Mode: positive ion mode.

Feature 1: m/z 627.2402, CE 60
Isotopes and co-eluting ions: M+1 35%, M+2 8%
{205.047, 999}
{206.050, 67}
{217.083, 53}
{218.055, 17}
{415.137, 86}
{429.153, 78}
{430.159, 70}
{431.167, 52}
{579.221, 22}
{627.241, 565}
Likely formula C31H40O12 ([M+Na]+, ion C31H40NaO12+). Class: Dibenzylbutane lignans. (p = 0.98). Retention 5.8 min.
Structure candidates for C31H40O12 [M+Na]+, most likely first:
  COc1cc(C(O)C(CO)Oc2c(OC)cc(C(O)C(CO)Oc3ccc(CCCO)cc3OC)cc2OC)ccc1O (in silico): 0.16
  COc1cc(C(O)C(CO)Oc2ccc(C(O)C(CO)Oc3c(OC)cc(CCCO)cc3OC)cc2OC)ccc1O: 0.15
  none of these: 0.69
Annotated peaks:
  205.047 C9H10NaO4+
  217.083 C11H14NaO3+
  415.137 C20H24NaO8+
  429.153 C21H26NaO8+
  431.167 C21H28NaO8+
  627.241 C31H40NaO12+ (precursor)

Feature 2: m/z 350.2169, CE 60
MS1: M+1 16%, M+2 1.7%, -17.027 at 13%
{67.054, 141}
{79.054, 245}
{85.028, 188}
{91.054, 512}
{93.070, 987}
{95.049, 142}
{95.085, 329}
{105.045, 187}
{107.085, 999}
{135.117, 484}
The ion is C16H32NO7+. Class: Prenol lipids. (p = 1.00). Retention 5.8 min.
Annotated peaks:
  67.054 C5H7+
  79.054 C6H7+
  85.028 C4H5O2+
  91.054 C7H7+
  93.070 C7H9+
  95.049 C6H7O+
  95.085 C7H11+
  107.085 C8H11+
  135.117 C10H15+

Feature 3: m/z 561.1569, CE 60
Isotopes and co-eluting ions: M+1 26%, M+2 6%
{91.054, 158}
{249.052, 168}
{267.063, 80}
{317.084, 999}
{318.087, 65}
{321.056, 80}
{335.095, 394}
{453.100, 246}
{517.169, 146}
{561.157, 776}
Likely formula C25H30O13 ([M+Na]+, ion C25H30NaO13+). (p = 0.97). Retention 5.8 min.
Structure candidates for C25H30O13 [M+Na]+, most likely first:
  O=C(OCc1ccccc1)c1c(O)cccc1OC1OC(COC2OCC(O)C(O)C2O)C(O)C(O)C1O (in silico): 0.15
  O=C(OCc1ccccc1)c1c(O)cccc1OC1OC(COC2OCC(O)(CO)C2O)C(O)C(O)C1O: 0.08
  none of these: 0.77
Annotated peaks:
  91.054 C7H7+
  249.052 C14H10NaO3+
  267.063 C14H12NaO4+
  317.084 C11H18NaO9+
  335.095 C11H20NaO10+
  453.100 C18H22NaO12+
  517.169 C24H30NaO11+ (loss of CO2)
  561.157 C25H30NaO13+ (precursor)

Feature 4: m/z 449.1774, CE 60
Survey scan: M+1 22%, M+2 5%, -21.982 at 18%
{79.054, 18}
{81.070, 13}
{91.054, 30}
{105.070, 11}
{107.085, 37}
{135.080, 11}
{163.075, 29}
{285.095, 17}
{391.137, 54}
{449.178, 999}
Likely formula C21H30O9 ([M+Na]+, ion C21H30NaO9+). (p = 0.97). Retention 5.9 min.
Annotated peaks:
  79.054 C6H7+
  81.070 C6H9+
  91.054 C7H7+
  105.070 C8H9+
  107.085 C8H11+
  135.080 C9H11O+
  163.075 C10H11O2+
  285.095 C11H18NaO7+
  391.137 C18H24NaO8+ (loss of C3H6O)
  449.178 C21H30NaO9+ (precursor)

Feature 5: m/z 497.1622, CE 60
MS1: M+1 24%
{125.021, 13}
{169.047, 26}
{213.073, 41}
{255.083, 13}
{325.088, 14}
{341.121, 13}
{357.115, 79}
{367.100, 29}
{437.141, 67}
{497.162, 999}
Likely formula C21H30O12 ([M+Na]+, ion C21H30NaO12+). (p = 0.96). Retention 5.9 min.
Annotated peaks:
  125.021 C4H6NaO3+
  169.047 C6H10NaO4+
  213.073 C8H14NaO5+
  255.083 C10H16NaO6+
  325.088 C13H18NaO8+
  341.121 C14H22NaO8+
  357.115 C14H22NaO9+
  367.100 C15H20NaO9+
  437.141 C19H26NaO10+ (loss of C2H4O2)
  497.162 C21H30NaO12+ (precursor)

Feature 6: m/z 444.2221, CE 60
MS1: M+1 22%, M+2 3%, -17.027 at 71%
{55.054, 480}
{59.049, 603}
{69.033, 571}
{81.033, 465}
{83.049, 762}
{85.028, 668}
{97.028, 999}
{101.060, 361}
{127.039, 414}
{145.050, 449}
Likely formula C21H30O9 ([M+NH4]+, ion C21H34NO9+). (p = 0.98). Retention 5.9 min.
Annotated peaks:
  55.054 C4H7+
  59.049 C3H7O+
  69.033 C4H5O+
  81.033 C5H5O+
  83.049 C5H7O+
  85.028 C4H5O2+
  97.028 C5H5O2+
  101.060 C5H9O2+
  127.039 C6H7O3+
  145.050 C6H9O4+

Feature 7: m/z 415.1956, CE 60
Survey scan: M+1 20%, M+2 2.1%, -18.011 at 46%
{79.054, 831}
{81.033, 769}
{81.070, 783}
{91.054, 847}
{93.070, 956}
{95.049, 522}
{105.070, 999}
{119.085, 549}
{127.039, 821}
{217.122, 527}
The ion is C20H31O9+. (p = 0.95). Retention 5.9 min.
Annotated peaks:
  79.054 C6H7+
  81.033 C5H5O+
  81.070 C6H9+
  91.054 C7H7+
  93.070 C7H9+
  95.049 C6H7O+
  105.070 C8H9+
  119.085 C9H11+
  127.039 C6H7O3+
  217.122 C14H17O2+

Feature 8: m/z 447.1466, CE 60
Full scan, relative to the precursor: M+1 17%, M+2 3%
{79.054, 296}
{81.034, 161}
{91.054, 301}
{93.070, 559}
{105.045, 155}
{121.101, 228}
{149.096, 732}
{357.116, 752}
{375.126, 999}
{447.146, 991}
Likely formula C17H28O12 ([M+Na]+, ion C17H28NaO12+). (p = 0.94). Retention 5.9 min.
Structure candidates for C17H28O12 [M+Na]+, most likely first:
  CC(O)C(=O)OCC(COC(=O)C(C)O)(COC(=O)C(C)O)COC(=O)C(C)O: 0.10
  O=C(O)CCOCC(COCCC(=O)O)(COCCC(=O)O)COCCC(=O)O: 0.08
  none of these: 0.82
Annotated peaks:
  79.054 C6H7+
  81.034 C5H5O+
  91.054 C7H7+
  93.070 C7H9+
  121.101 C9H13+
  149.096 C10H13O+
  357.116 C14H22NaO9+ (loss of C3H6O3)
  375.126 C14H24NaO10+ (loss of C3H4O2)
  447.146 C17H28NaO12+ (precursor)

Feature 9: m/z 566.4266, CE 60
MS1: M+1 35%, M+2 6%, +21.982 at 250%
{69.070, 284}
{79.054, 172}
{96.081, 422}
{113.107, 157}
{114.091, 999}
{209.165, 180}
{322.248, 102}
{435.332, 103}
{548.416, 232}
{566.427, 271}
Best ion formula, uncertain: C30H56N5O5+. (p = 0.59). Retention 5.9 min.
Annotated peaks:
  69.070 C5H9+
  79.054 C6H7+
  96.081 C6H10N+
  113.107 C6H13N2+
  114.091 C6H12NO+
  209.165 C12H21N2O+
  322.248 C18H32N3O2+
  435.332 C24H43N4O3+
  548.416 C30H54N5O4+ (loss of H2O)
  566.427 C30H56N5O5+ (precursor)

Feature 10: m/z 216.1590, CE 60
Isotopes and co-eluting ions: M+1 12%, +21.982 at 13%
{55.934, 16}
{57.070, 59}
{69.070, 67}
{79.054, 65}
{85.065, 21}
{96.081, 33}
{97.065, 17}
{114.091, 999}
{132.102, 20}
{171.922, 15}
[M+H]+ of C11H21NO3; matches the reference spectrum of CCCCC(=O)NCCCCCC(=O)O. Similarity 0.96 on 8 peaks. Retention 5.9 min.
Annotated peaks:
  57.070 C4H9+ (*CCCC)
  69.070 C5H9+
  79.054 C6H7+
  85.065 C5H9O+ (*C(=O)CCCC)
  96.081 C6H10N+
  97.065 C6H9O+
  114.091 C6H12NO+ (*CNC(=O)CCCC)
  132.102 C6H14NO2+ (*NCCCCCC(=O)O)

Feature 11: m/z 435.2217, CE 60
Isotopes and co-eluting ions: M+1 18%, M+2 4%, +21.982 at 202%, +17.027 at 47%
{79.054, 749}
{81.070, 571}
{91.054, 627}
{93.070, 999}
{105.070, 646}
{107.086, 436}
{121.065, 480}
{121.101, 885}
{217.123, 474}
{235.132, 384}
Likely formula C20H34O10 ([M+H]+, ion C20H35O10+). (p = 0.83). Retention 5.9 min.
Annotated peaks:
  79.054 C6H7+
  81.070 C6H9+
  91.054 C7H7+
  93.070 C7H9+
  105.070 C8H9+
  107.086 C8H11+
  121.065 C8H9O+
  121.101 C9H13+
  217.123 C14H17O2+
  235.132 C14H19O3+

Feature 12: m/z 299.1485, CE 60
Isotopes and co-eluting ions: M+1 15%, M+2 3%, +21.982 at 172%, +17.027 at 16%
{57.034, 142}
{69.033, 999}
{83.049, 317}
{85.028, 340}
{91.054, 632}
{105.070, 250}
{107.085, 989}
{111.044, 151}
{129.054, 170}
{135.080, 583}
Likely formula C15H22O6 ([M+H]+, ion C15H23O6+). (p = 0.86). Retention 6.0 min.
Annotated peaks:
  57.034 C3H5O+
  69.033 C4H5O+
  83.049 C5H7O+
  85.028 C4H5O2+
  91.054 C7H7+
  105.070 C8H9+
  107.085 C8H11+
  111.044 C6H7O2+
  129.054 C6H9O3+
  135.080 C9H11O+

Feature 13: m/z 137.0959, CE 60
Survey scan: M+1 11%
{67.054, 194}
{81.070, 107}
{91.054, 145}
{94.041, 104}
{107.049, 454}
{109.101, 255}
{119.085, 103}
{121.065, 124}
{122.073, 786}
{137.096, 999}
The ion is C9H13O+. (p = 1.00). Retention 6.0 min.
Annotated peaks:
  67.054 C5H7+ (loss of C4H6O)
  81.070 C6H9+ (loss of C3H4O)
  91.054 C7H7+ (loss of C2H6O)
  94.041 C6H6O+•
  107.049 C7H7O+ (loss of C2H6)
  109.101 C8H13+ (loss of CO)
  119.085 C9H11+ (loss of H2O)
  121.065 C8H9O+ (loss of CH4)
  122.073 C8H10O+•
  137.096 C9H13O+ (precursor)

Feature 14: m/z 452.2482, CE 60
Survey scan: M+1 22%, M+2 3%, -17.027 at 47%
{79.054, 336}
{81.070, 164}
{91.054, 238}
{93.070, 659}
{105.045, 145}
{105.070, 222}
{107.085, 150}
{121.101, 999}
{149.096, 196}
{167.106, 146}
Best ion formula, uncertain: C20H38NO10+. (p = 0.82). Retention 6.0 min.
Annotated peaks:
  79.054 C6H7+
  81.070 C6H9+
  91.054 C7H7+
  93.070 C7H9+
  105.070 C8H9+
  107.085 C8H11+
  121.101 C9H13+
  149.096 C10H13O+
  167.106 C10H15O2+

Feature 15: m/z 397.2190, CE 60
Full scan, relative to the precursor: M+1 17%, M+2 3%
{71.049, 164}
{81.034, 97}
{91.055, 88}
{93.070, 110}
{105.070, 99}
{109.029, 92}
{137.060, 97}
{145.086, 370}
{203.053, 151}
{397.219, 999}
Likely formula C19H34O7 ([M+Na]+, ion C19H34NaO7+). Another ion of the same compound would help confirm this. (p = 0.91). Retention 6.0 min.
Annotated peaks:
  71.049 C4H7O+
  81.034 C5H5O+
  91.055 C7H7+
  93.070 C7H9+
  105.070 C8H9+
  109.029 C6H5O2+
  137.060 C8H9O2+
  145.086 C7H13O3+
  397.219 C19H34NaO7+ (precursor)

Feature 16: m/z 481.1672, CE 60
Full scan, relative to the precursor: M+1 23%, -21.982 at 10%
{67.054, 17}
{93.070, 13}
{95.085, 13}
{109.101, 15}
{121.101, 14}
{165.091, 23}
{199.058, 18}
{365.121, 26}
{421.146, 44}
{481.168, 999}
Likely formula C21H30O11 ([M+Na]+, ion C21H30NaO11+). (p = 0.98). Retention 6.0 min.
Structure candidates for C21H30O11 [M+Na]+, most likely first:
  COC(=O)CC(C)(O)CC(=O)OCC1OC(OCCc2ccc(O)cc2)C(O)C(O)C1O (in silico): 0.14
  CC(=O)OCC(OC(C)=O)C1OC(OC(C)=O)C(OC(C)=O)C2OC3(CCCCC3)OC12: 0.04
  COC1CC(=O)OC(C=CC(CC(OC(C)=O)C(C)OC(C)=O)OC(C)=O)C1OC(C)=O: 0.04
  none of these: 0.78
Annotated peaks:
  67.054 C5H7+
  93.070 C7H9+
  95.085 C7H11+
  109.101 C8H13+
  121.101 C9H13+
  165.091 C10H13O2+
  199.058 C7H12NaO5+
  365.121 C16H22NaO8+
  421.146 C19H26NaO9+ (loss of C2H4O2)
  481.168 C21H30NaO11+ (precursor)

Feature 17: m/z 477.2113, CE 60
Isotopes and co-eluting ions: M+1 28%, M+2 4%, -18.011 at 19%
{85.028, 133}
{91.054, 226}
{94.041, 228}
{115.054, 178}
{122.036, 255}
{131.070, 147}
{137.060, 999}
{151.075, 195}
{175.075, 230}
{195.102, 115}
Likely formula C25H32O9 ([M+H]+, ion C25H33O9+). (p = 0.89). Retention 6.0 min.
Annotated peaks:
  85.028 C4H5O2+
  91.054 C7H7+
  94.041 C6H6O+•
  115.054 C9H7+
  122.036 C7H6O2+•
  131.070 C6H11O3+
  137.060 C8H9O2+
  151.075 C9H11O2+
  175.075 C11H11O2+
  195.102 C11H15O3+

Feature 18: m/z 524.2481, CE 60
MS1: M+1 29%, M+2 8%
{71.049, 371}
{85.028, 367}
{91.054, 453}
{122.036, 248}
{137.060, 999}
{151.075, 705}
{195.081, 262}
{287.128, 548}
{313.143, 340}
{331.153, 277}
[M+NH4]+ of C26H34O10. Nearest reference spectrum Icariside E4, COc1cc(C2Oc3c(OC)cc(CCCO)cc3C2CO)ccc1OC1OC(C)C(O)C(O)C1O; the fit is partial, so an isomer is as likely. Retention 6.0 min.
Annotated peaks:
  71.049 C4H7O+
  85.028 C4H5O2+
  91.054 C7H7+
  122.036 C7H6O2+•
  137.060 C8H9O2+
  151.075 C9H11O2+
  195.081 C14H11O+
  287.128 C17H19O4+
  313.143 C19H21O4+
  331.153 C19H23O5+

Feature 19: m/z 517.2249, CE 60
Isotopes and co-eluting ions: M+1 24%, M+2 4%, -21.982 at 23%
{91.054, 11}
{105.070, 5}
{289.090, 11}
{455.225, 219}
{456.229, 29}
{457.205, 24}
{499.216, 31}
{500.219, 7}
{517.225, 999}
Likely formula C22H38O12 ([M+Na]+, ion C22H38NaO12+). (p = 0.92). Retention 6.1 min.
Annotated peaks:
  91.054 C7H7+
  289.090 C10H18NaO8+
  455.225 C21H36NaO9+ (loss of CH2O3)
  457.205 C20H34NaO10+ (loss of C2H4O2)
  517.225 C22H38NaO12+ (precursor)

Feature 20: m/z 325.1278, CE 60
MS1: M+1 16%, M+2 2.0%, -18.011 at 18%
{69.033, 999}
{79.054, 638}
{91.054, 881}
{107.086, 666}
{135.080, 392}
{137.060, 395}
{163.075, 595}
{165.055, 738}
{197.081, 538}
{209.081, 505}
Likely formula C16H20O7 ([M+H]+, ion C16H21O7+). (p = 0.74). Retention 6.1 min.
Annotated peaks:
  69.033 C4H5O+
  79.054 C6H7+
  91.054 C7H7+
  107.086 C8H11+
  135.080 C9H11O+
  137.060 C8H9O2+
  163.075 C10H11O2+
  165.055 C9H9O3+
  197.081 C10H13O4+
  209.081 C11H13O4+

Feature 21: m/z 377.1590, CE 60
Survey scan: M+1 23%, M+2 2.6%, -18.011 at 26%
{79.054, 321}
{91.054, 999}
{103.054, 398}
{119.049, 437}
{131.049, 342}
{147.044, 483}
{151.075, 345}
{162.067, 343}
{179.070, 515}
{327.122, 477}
The ion is C20H25O7+. (p = 0.98). Retention 6.1 min.
Annotated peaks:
  79.054 C6H7+
  91.054 C7H7+
  103.054 C8H7+
  119.049 C8H7O+
  131.049 C9H7O+
  147.044 C9H7O2+
  151.075 C9H11O2+
  162.067 C10H10O2+•
  179.070 C10H11O3+
  327.122 C19H19O5+ (loss of CH6O2)

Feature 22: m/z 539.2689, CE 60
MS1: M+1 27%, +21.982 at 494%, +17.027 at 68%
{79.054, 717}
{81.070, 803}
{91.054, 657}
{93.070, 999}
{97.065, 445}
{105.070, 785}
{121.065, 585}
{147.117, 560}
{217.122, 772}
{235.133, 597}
Best ion formula, uncertain: C24H43O13+. (p = 0.53). Retention 6.1 min.
Annotated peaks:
  79.054 C6H7+
  81.070 C6H9+
  91.054 C7H7+
  93.070 C7H9+
  97.065 C6H9O+
  105.070 C8H9+
  121.065 C8H9O+
  147.117 C11H15+
  217.122 C14H17O2+
  235.133 C14H19O3+

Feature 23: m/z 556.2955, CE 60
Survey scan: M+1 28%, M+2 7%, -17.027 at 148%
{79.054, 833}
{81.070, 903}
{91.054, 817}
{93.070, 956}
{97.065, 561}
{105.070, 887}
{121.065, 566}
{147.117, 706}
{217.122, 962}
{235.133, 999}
Likely formula C24H42O13 ([M+NH4]+, ion C24H46NO13+). Another ion of the same compound would help confirm this. (p = 0.90). Retention 6.1 min.
Annotated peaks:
  79.054 C6H7+
  81.070 C6H9+
  91.054 C7H7+
  93.070 C7H9+
  97.065 C6H9O+
  105.070 C8H9+
  121.065 C8H9O+
  147.117 C11H15+
  217.122 C14H17O2+
  235.133 C14H19O3+

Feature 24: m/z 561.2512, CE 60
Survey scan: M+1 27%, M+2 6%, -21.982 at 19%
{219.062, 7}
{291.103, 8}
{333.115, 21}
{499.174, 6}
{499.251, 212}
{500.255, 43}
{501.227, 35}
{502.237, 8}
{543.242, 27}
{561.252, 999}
Likely formula C24H42O13 ([M+Na]+, ion C24H42NaO13+). (p = 0.98). Retention 6.1 min.
Annotated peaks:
  333.115 C12H22NaO9+
  499.251 C23H40NaO10+ (loss of CH2O3)
  543.242 C24H40NaO12+ (loss of H2O)
  561.252 C24H42NaO13+ (precursor)

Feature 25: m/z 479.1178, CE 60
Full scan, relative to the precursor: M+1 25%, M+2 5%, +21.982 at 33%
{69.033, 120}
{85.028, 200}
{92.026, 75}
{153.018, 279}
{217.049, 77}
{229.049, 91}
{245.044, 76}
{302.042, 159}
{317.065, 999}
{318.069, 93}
[M+H]+ of Isorhamnetin-3-O-glucoside (C22H22O12); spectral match. COc1cc(-c2oc3cc(O)cc(O)c3c(=O)c2OC2OC(CO)C(O)C(O)C2O)ccc1O Stereochemistry is not determined. Retention 6.1 min.
Annotated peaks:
  69.033 C4H5O+
  85.028 C4H5O2+
  153.018 C7H5O4+
  217.049 C12H9O4+
  229.049 C13H9O4+
  245.044 C13H9O5+
  302.042 C15H10O7+•
  317.065 C16H13O7+

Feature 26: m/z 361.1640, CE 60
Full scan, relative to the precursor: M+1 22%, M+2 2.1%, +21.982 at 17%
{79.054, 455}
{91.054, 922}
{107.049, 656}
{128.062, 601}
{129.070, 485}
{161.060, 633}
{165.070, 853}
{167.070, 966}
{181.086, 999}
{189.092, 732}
The ion is C20H25O6+. (p = 1.00). Retention 6.1 min.
Annotated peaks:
  79.054 C6H7+
  91.054 C7H7+
  107.049 C7H7O+
  128.062 C10H8+•
  129.070 C10H9+
  161.060 C10H9O2+
  165.070 C13H9+
  167.070 C9H11O3+
  181.086 C10H13O3+
  189.092 C12H13O2+

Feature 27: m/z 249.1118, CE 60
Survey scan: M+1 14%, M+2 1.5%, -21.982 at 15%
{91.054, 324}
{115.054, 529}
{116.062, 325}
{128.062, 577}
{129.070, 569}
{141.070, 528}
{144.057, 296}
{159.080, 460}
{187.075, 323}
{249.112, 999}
The ion is C14H17O4+. (p = 1.00). Retention 6.2 min.
Annotated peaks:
  91.054 C7H7+
  115.054 C9H7+
  116.062 C9H8+•
  128.062 C10H8+•
  129.070 C10H9+
  141.070 C11H9+
  144.057 C10H8O+•
  159.080 C11H11O+ (loss of C3H6O3)
  187.075 C12H11O2+ (loss of C2H6O2)
  249.112 C14H17O4+ (precursor)

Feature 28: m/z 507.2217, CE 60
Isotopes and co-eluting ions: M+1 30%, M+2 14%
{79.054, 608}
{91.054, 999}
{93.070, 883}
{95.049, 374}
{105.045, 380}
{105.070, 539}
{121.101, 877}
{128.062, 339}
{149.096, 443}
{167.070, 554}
Best ion formula, uncertain: C26H35O10+. (p = 0.80). Retention 6.2 min.
Annotated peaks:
  79.054 C6H7+
  91.054 C7H7+
  93.070 C7H9+
  95.049 C6H7O+
  105.070 C8H9+
  121.101 C9H13+
  128.062 C10H8+•
  149.096 C10H13O+
  167.070 C9H11O3+

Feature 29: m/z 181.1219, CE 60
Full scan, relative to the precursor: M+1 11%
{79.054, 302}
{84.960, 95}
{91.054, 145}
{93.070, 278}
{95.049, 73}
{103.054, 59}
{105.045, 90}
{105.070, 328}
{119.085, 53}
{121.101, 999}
The ion is C11H17O2+. (p = 1.00). Retention 6.2 min.
Annotated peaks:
  79.054 C6H7+
  91.054 C7H7+ (loss of C4H10O2)
  93.070 C7H9+ (loss of C4H8O2)
  95.049 C6H7O+ (loss of C5H10O)
  103.054 C8H7+ (loss of C3H10O2)
  105.070 C8H9+ (loss of C3H8O2)
  119.085 C9H11+ (loss of C2H6O2)
  121.101 C9H13+ (loss of C2H4O2)

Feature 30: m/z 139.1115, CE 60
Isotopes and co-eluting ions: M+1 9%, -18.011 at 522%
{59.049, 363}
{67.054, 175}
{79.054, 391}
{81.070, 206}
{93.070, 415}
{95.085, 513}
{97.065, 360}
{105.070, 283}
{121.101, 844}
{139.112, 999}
The ion is C9H15O+. (p = 1.00). Retention 6.2 min.
Annotated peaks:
  59.049 C3H7O+ (loss of C6H8)
  67.054 C5H7+ (loss of C4H8O)
  79.054 C6H7+ (loss of C3H8O)
  81.070 C6H9+ (loss of C3H6O)
  93.070 C7H9+ (loss of C2H6O)
  95.085 C7H11+ (loss of C2H4O)
  97.065 C6H9O+ (loss of C3H6)
  105.070 C8H9+ (loss of CH6O)
  121.101 C9H13+ (loss of H2O)
  139.112 C9H15O+ (precursor)

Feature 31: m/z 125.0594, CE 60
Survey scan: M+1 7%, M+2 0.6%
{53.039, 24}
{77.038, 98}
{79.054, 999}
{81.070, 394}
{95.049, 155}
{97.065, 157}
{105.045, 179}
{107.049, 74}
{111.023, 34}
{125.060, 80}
The ion is C7H9O2+. (p = 0.99). Retention 6.2 min.
Annotated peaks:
  77.038 C6H5+ (loss of CH4O2)
  79.054 C6H7+ (loss of CH2O2)
  81.070 C6H9+ (loss of CO2)
  95.049 C6H7O+ (loss of CH2O)
  97.065 C6H9O+ (loss of CO)
  107.049 C7H7O+ (loss of H2O)
  125.060 C7H9O2+ (precursor)

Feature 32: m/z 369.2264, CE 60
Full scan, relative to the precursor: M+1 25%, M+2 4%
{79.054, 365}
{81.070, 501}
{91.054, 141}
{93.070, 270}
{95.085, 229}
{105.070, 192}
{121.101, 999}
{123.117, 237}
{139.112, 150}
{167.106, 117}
The ion is C20H33O6+. (p = 0.97). Retention 6.2 min.
Annotated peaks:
  79.054 C6H7+
  81.070 C6H9+
  91.054 C7H7+
  93.070 C7H9+
  95.085 C7H11+
  105.070 C8H9+
  121.101 C9H13+
  123.117 C9H15+
  139.112 C9H15O+
  167.106 C10H15O2+

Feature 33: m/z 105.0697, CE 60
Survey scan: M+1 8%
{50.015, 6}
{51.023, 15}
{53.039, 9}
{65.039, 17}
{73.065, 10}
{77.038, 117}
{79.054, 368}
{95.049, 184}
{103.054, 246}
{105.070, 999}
The ion is C8H9+. (p = 1.00). Retention 6.2 min.
Annotated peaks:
  51.023 C4H3+ (loss of C4H6)
  65.039 C5H5+ (loss of C3H4)
  77.038 C6H5+ (loss of C2H4)
  79.054 C6H7+ (loss of C2H2)
  105.070 C8H9+ (precursor)

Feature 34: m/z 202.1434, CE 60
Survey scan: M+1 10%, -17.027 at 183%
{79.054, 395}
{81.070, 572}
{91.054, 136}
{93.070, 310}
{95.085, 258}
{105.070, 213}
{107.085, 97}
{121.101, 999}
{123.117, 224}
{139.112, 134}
The ion is C10H20NO3+. (p = 1.00). Retention 6.2 min.
Annotated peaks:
  79.054 C6H7+
  81.070 C6H9+
  91.054 C7H7+
  93.070 C7H9+
  95.085 C7H11+
  105.070 C8H9+ (loss of C2H11NO3)
  107.085 C8H11+ (loss of C2H9NO3)
  121.101 C9H13+ (loss of CH7NO3)
  123.117 C9H15+ (loss of CH5NO3)
  139.112 C9H15O+ (loss of CH5NO2)

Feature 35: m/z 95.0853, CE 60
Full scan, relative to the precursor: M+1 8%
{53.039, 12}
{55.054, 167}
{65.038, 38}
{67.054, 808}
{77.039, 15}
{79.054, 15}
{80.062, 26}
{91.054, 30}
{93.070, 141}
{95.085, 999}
The ion is C7H11+. (p = 1.00). Retention 6.2 min.
Annotated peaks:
  55.054 C4H7+ (loss of C3H4)
  65.038 C5H5+ (loss of C2H6)
  67.054 C5H7+ (loss of C2H4)
  95.085 C7H11+ (precursor)

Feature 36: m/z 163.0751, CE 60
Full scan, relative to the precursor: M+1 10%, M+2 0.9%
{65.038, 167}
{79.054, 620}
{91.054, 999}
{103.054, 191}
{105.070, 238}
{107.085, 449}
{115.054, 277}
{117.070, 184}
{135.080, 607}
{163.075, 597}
The ion is C10H11O2+. (p = 1.00). Retention 6.2 min.
Annotated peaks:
  65.038 C5H5+ (loss of C5H6O2)
  79.054 C6H7+ (loss of C4H4O2)
  91.054 C7H7+ (loss of C3H4O2)
  103.054 C8H7+ (loss of C2H4O2)
  105.070 C8H9+ (loss of C2H2O2)
  107.085 C8H11+ (loss of C2O2)
  115.054 C9H7+ (loss of CH4O2)
  117.070 C9H9+ (loss of CH2O2)
  135.080 C9H11O+ (loss of CO)
  163.075 C10H11O2+ (precursor)

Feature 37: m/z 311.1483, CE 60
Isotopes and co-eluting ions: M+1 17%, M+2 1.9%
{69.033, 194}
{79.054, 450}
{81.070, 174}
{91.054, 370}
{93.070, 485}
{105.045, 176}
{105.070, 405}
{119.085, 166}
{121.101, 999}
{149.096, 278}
The ion is C16H23O6+. (p = 0.99). Retention 6.2 min.
Annotated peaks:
  69.033 C4H5O+
  79.054 C6H7+
  81.070 C6H9+
  91.054 C7H7+
  93.070 C7H9+
  105.070 C8H9+
  119.085 C9H11+
  121.101 C9H13+
  149.096 C10H13O+

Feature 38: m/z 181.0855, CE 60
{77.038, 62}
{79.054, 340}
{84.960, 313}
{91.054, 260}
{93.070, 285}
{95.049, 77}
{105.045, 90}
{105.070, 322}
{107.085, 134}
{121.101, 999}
The ion is C10H13O3+. (p = 0.99). Retention 6.2 min.
Annotated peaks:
  77.038 C6H5+
  79.054 C6H7+
  91.054 C7H7+ (loss of C3H6O3)
  93.070 C7H9+ (loss of C3H4O3)
  95.049 C6H7O+ (loss of C4H6O2)
  105.070 C8H9+ (loss of C2H4O3)
  107.085 C8H11+ (loss of C2H2O3)

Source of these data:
Organism: Quercus ilex
Mass spectrometer: Thermo Q Exactive Orbitrap
Material: leaf
Time: day 12
Method: positive mode
Treatment: control (watered, not inoculated)
Sample: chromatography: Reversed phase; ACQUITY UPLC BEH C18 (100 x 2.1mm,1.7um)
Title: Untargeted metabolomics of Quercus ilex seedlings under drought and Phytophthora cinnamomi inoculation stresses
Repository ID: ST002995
